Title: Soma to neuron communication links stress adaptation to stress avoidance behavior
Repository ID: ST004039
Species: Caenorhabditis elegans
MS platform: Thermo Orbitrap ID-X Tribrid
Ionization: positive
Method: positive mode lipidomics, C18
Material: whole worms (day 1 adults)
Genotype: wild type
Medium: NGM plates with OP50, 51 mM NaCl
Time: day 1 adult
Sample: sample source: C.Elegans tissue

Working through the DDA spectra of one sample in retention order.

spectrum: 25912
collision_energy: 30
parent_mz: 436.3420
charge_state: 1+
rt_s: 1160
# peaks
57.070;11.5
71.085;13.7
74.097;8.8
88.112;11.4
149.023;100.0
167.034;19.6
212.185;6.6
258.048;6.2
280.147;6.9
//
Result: Ion C26H46NO4+, likely [M+NH4]+ of C26H42O4; structure open. Class: Benzene and substituted derivatives.
Fragment ions: 57.070: C4H9+; 71.085: C5H11+; 149.023: C8H5O3+; 167.034: C8H7O4+
Structure candidates for C26H42O4 [M+NH4]+, most likely first: Dinonyl phthalate, CCCCCCCCCOC(=O)c1ccccc1C(=O)OCCCCCCCCC: 11%; Octyl decyl phthalate, CCCCCCCCCCOC(=O)c1ccccc1C(=O)OCCCCCCCC: 5%; 1-O-heptyl 2-O-undecyl benzene-1,2-dicarboxylate, CCCCCCCCCCCOC(=O)c1ccccc1C(=O)OCCCCCCC: 4%; bis(2-ethylheptyl) benzene-1,2-dicarboxylate, CCCCCC(CC)COC(=O)c1ccccc1C(=O)OCC(CC)CCCCC: 3%; other: 77%

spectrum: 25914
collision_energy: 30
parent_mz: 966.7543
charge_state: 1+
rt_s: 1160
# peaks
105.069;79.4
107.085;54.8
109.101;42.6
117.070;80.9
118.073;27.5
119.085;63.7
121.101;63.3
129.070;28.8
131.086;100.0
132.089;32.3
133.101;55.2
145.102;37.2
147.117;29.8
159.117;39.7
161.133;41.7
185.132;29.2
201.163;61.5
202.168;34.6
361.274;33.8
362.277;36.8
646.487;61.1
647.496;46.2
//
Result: Ion formula probably C63H100NO6+.
Fragment ions: 105.069: C8H9+; 107.085: C8H11+; 109.101: C8H13+; 117.070: C9H9+; 119.085: C9H11+; 121.101: C9H13+; 129.070: C10H9+; 131.086: C10H11+; 133.101: C10H13+; 145.102: C11H13+; 147.117: C11H15+; 159.117: C12H15+; 161.133: C12H17+; 185.132: C14H17+; 201.163: C15H21+

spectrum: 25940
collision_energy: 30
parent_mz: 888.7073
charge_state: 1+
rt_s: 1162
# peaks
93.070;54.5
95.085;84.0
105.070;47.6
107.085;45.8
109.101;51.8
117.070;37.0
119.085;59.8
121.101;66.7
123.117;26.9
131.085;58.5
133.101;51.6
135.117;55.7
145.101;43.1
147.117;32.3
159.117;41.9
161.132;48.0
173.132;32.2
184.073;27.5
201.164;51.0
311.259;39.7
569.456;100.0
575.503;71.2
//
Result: Ion C57H94NO6+, likely [M+NH4]+ of C57H90O6; structure open. Class: Glycerolipids.
Fragment ions: 93.070: C7H9+; 95.085: C7H11+; 105.070: C8H9+; 107.085: C8H11+; 109.101: C8H13+; 117.070: C9H9+; 119.085: C9H11+; 121.101: C9H13+; 123.117: C9H15+; 131.085: C10H11+; 133.101: C10H13+; 135.117: C10H15+; 145.101: C11H13+; 147.117: C11H15+; 159.117: C12H15+; 161.132: C12H17+; 173.132: C13H17+; 184.073: C9H12O4+•; 201.164: C15H21+; 569.456: C37H61O4+; 575.503: C37H67O4+

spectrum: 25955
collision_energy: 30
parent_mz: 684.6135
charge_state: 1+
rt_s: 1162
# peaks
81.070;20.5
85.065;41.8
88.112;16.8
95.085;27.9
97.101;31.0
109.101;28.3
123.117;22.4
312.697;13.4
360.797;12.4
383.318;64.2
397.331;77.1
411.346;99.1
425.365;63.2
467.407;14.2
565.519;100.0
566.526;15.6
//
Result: The ion is C41H82NO6+. Class: Glycerolipids.
Fragment ions: 81.070: C6H9+; 85.065: C5H9O+; 95.085: C7H11+; 97.101: C7H13+; 109.101: C8H13+; 123.117: C9H15+; 397.331: C24H45O4+; 411.346: C25H47O4+; 565.519: C36H69O4+

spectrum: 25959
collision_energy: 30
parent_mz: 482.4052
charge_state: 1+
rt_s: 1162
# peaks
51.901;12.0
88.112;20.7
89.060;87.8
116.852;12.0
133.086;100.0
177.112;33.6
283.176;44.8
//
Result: The ion is C25H56NO7+. Class: Organooxygen compounds.

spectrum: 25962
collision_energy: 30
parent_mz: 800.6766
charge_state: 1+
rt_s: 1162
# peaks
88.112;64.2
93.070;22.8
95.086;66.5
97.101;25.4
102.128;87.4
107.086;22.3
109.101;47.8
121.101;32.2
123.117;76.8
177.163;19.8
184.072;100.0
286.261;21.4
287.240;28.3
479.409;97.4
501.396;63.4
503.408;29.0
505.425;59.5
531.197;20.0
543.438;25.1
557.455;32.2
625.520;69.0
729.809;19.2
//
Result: Precursor ion composition C50H90NO6+; no structure assigned.
Fragment ions: 88.112: C5H14N+; 93.070: C7H9+; 95.086: C7H11+; 97.101: C7H13+; 102.128: C6H16N+; 107.086: C8H11+; 109.101: C8H13+; 121.101: C9H13+; 123.117: C9H15+; 177.163: C13H21+; 184.072: C9H12O4+•; 479.409: C30H55O4+; 503.408: C32H55O4+; 505.425: C32H57O4+; 543.438: C35H59O4+; 557.455: C36H61O4+

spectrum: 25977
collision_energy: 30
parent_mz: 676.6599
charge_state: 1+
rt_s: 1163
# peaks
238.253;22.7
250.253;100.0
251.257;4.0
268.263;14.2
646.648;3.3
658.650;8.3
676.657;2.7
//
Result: The ion is C44H86NO3+. Class: Sphingolipids.
Fragment ions: 238.253: C16H32N+; 250.253: C17H32N+; 268.263: C17H34NO+; 658.650: C44H84NO2+; 676.657: precursor

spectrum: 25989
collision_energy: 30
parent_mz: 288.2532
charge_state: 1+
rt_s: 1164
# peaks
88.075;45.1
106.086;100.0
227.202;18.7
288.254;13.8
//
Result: [M+H]+ of C16H33NO3: Lauryl diethanolamide, CCCCCCCCCCCC(=O)N(CCO)CCO, or an isomer much like it. Class: Fatty Acyls.
Fragment ions: 88.075: C4H10NO+; 106.086: C4H12NO2+; 288.254: precursor
Structure candidates for C16H33NO3 [M+H]+, most likely first: Lauryl diethanolamide, CCCCCCCCCCCC(=O)N(CCO)CCO: 16%; other: 84%

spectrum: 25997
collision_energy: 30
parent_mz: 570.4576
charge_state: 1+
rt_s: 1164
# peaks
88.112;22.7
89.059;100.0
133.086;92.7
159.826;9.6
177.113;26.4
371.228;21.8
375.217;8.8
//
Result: The ion is C29H64NO9+. Class: Organooxygen compounds.
Fragment ions: 89.059: C4H9O2+; 133.086: C6H13O3+

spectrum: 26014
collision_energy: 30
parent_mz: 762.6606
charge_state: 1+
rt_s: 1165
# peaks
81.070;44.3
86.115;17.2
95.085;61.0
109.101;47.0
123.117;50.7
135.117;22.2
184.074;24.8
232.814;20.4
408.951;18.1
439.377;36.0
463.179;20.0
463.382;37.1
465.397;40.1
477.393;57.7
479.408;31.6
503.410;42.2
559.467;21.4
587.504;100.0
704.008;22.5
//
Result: Level 3: TG 44:3 | C47H84O6 | [M+NH4]+. Sum composition; the individual chains are not resolved.
Fragment ions: 81.070: C6H9+; 95.085: C7H11+; 109.101: C8H13+; 123.117: C9H15+; 135.117: C10H15+; 439.377: C27H51O4+; 477.393: C30H53O4+; 479.408: C30H55O4+; 503.410: C32H55O4+; 587.504: C38H67O4+

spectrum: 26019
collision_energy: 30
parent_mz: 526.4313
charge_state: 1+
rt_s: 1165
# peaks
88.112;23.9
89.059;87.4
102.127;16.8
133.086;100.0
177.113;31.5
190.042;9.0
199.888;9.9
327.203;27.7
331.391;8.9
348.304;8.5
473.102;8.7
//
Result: The ion is C27H60NO8+. Class: Organooxygen compounds.

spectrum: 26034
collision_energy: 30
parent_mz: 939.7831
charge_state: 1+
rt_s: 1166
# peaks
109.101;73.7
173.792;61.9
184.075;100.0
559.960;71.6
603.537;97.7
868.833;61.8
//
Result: Unknown.

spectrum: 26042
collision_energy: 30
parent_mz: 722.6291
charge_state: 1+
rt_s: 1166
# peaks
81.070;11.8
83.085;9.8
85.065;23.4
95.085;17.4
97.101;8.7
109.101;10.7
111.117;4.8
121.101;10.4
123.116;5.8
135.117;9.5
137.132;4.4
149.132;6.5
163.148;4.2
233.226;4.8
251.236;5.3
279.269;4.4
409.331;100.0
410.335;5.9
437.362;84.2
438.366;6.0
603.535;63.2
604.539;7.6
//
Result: Ion formula probably C44H84NO6+.
Fragment ions: 81.070: C6H9+; 83.085: C6H11+; 85.065: C5H9O+; 95.085: C7H11+; 97.101: C7H13+; 109.101: C8H13+; 111.117: C8H15+; 121.101: C9H13+; 123.116: C9H15+; 135.117: C10H15+; 137.132: C10H17+; 149.132: C11H17+; 163.148: C12H19+; 233.226: C17H29+; 251.236: C17H31O+; 409.331: C25H45O4+; 437.362: C27H49O4+; 603.535: C39H71O4+

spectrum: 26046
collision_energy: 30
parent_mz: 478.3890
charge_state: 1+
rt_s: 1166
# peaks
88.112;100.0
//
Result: The ion is C29H52NO4+. Class: Steroids and steroid derivatives.
Fragment ions: 88.112: C5H14N+

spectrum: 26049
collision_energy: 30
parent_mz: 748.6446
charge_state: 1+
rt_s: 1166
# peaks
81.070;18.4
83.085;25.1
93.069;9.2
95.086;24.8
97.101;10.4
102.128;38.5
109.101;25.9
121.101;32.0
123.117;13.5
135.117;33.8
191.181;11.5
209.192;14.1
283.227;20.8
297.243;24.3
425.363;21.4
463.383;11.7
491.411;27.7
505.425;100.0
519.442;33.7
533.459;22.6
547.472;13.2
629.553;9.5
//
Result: The ion is C46H86NO6+. Class: Glycerolipids.
Fragment ions: 81.070: C6H9+; 83.085: C6H11+; 93.069: C7H9+; 95.086: C7H11+; 97.101: C7H13+; 109.101: C8H13+; 121.101: C9H13+; 123.117: C9H15+; 135.117: C10H15+; 283.227: C17H31O3+; 297.243: C18H33O3+; 505.425: C32H57O4+; 547.472: C35H63O4+

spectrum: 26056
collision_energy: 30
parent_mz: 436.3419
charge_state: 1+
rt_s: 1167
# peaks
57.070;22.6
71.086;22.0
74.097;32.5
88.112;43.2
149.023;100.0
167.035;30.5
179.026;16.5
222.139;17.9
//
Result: The ion is C26H46NO4+. Class: Benzene and substituted derivatives.
Fragment ions: 57.070: C4H9+; 71.086: C5H11+; 149.023: C8H5O3+; 222.139: C17H18+•

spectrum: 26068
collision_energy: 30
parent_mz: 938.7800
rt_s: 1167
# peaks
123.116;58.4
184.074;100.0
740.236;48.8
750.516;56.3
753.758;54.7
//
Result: Not annotated.

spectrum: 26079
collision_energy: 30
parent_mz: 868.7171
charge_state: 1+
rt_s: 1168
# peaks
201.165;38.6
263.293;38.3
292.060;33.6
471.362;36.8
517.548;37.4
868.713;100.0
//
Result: No annotation.

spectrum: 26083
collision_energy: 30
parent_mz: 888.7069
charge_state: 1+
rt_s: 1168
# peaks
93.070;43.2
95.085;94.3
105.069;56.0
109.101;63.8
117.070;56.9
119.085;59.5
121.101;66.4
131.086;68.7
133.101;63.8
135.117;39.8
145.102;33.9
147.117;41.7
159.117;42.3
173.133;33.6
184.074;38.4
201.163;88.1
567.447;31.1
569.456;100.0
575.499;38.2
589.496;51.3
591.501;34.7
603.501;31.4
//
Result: Precursor ion composition C57H94NO6+; no structure assigned.
Fragment ions: 93.070: C7H9+; 95.085: C7H11+; 105.069: C8H9+; 109.101: C8H13+; 117.070: C9H9+; 119.085: C9H11+; 121.101: C9H13+; 131.086: C10H11+; 133.101: C10H13+; 135.117: C10H15+; 147.117: C11H15+; 159.117: C12H15+; 173.133: C13H17+; 184.074: C9H12O4+•; 201.163: C15H21+; 567.447: C33H61NO6+•; 569.456: C37H61O4+; 589.496: C41H65O2+; 591.501: C40H65NO2+•; 603.501: C41H65NO2+•

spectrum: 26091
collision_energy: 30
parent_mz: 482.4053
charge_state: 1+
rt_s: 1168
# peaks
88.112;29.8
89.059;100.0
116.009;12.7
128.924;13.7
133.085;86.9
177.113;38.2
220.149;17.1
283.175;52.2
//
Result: The ion is C25H56NO7+. Class: Organooxygen compounds.
Fragment ions: 283.175: C12H27O7+

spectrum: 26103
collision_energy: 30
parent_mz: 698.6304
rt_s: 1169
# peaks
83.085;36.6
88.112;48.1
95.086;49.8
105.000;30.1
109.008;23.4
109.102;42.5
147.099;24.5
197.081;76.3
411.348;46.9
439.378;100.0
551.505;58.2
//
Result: Unassigned.

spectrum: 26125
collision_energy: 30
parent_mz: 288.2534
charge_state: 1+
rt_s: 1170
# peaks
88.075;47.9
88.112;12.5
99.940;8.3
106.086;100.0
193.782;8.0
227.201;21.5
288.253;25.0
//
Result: [M+H]+ of C16H33NO3: Lauryl diethanolamide, CCCCCCCCCCCC(=O)N(CCO)CCO, or an isomer much like it. Class: Fatty Acyls.
Fragment ions: 88.075: C4H10NO+; 88.112: C5H14N+; 106.086: C4H12NO2+; 288.253: precursor
Structure candidates for C16H33NO3 [M+H]+, most likely first: Lauryl diethanolamide, CCCCCCCCCCCC(=O)N(CCO)CCO: 16%; other: 84%

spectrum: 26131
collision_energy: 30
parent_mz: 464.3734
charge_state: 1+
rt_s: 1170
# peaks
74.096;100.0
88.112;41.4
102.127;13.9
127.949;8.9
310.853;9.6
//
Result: The ion is C28H50NO4+.
Fragment ions: 74.096: C4H12N+; 88.112: C5H14N+; 102.127: C6H16N+

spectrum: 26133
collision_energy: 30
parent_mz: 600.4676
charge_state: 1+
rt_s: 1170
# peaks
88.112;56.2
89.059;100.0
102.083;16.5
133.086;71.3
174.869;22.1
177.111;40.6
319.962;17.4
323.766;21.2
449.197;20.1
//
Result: The ion is C30H66NO10+. Class: Organooxygen compounds.
Fragment ions: 89.059: C4H9O2+; 133.086: C6H13O3+; 177.111: C8H17O4+

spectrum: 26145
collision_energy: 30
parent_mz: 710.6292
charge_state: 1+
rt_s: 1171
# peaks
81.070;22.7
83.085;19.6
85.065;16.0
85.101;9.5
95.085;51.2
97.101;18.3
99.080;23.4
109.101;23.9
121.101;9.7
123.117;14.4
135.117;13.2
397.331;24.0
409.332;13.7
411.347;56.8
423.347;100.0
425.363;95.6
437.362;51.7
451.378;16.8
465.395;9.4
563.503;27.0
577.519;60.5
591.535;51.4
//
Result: [M+NH4]+ of TG 40:1, C43H80O6 (rule-based lipid annotation).
Fragment ions: 81.070: C6H9+; 83.085: C6H11+; 85.065: C5H9O+; 85.101: C6H13+; 95.085: C7H11+; 97.101: C7H13+; 99.080: C6H11O+; 109.101: C8H13+; 121.101: C9H13+; 123.117: C9H15+; 135.117: C10H15+; 397.331: C24H45O4+; 411.347: C25H47O4+; 423.347: C26H47O4+; 425.363: C26H49O4+; 437.362: C27H49O4+; 451.378: C28H51O4+; 563.503: C36H67O4+; 577.519: C37H69O4+; 591.535: C38H71O4+
